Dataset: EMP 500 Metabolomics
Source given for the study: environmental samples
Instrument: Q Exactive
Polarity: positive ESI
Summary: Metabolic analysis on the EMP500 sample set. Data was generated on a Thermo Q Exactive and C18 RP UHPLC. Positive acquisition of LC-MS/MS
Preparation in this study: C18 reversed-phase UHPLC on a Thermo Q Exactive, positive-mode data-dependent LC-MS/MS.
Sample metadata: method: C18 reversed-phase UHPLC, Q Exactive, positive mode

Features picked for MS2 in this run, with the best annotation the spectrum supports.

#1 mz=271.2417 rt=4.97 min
81.070 : 0.309 [C6H9+] / 95.085 : 0.297 [C7H11+] / 107.085 : 0.209 [C8H11+] / 109.101 : 0.263 [C8H13+] / 119.086 : 0.220 [C9H11+] / 121.101 : 0.187 [C9H13+] / 123.117 : 0.196 [C9H15+] / 133.101 : 0.149 [C10H13+] / 135.117 : 0.196 [C10H15+] / 147.117 : 0.245 [C11H15+] / 149.132 : 0.157 [C11H17+] / 159.117 : 0.216 [C12H15+] / 161.133 : 0.223 [C12H17+] / 175.148 : 0.152 [C13H19+ (loss of C7H12)] / 187.148 : 0.189 [C14H19+ (loss of C6H12)] / 201.164 : 0.154 [C15H21+ (loss of C5H10)] / 215.180 : 0.216 [C16H23+ (loss of C4H8)] / 271.241 : 1.000 [precursor]
Composition C20H31+; not identified further.

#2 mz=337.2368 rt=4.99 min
69.034 : 0.062 [C4H5O+] / 73.065 : 0.142 [C4H9O+] / 93.070 : 0.084 [C7H9+] / 95.086 : 0.080 [C7H11+] / 107.086 : 0.051 [C8H11+] / 109.065 : 0.067 [C7H9O+] / 109.101 : 0.061 [C8H13+] / 119.086 : 0.052 [C9H11+] / 121.101 : 0.088 [C9H13+] / 135.080 : 0.060 [C9H11O+] / 137.096 : 0.140 [C9H13O+] / 149.096 : 0.445 [C10H13O+] / 151.112 : 0.050 [C10H15O+] / 163.112 : 0.141 [C11H15O+] / 181.122 : 0.063 [C11H17O2+] / 273.184 : 0.048 [C18H25O2+ (loss of C2H8O2)] / 305.210 : 1.000 [C19H29O3+ (loss of CH4O)] / 306.214 : 0.118
C20H33O4+; most likely C20H32O4 as [M+H]+. No structure assigned.

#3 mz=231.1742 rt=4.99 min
81.070 : 0.128 [C6H9+] / 93.070 : 0.148 [C7H9+] / 105.070 : 0.147 [C8H9+] / 107.086 : 0.096 [C8H11+] / 119.086 : 0.130 [C9H11+] / 129.070 : 0.150 [C10H9+] / 131.086 : 0.170 [C10H11+] / 143.086 : 0.805 [C11H11+ (loss of C5H12O)] / 148.087 : 0.105 / 149.071 : 0.130 / 156.093 : 0.118 [C12H12+•] / 157.101 : 0.478 [C12H13+ (loss of C4H10O)] / 171.117 : 0.464 [C13H15+ (loss of C3H8O)] / 173.132 : 0.129 [C13H17+ (loss of C3H6O)] / 189.114 : 0.124 / 199.111 : 0.107 / 199.148 : 1.000 [C15H19+ (loss of CH4O)] / 231.174 : 0.560 [precursor]
Composition C16H23O+; not identified further.
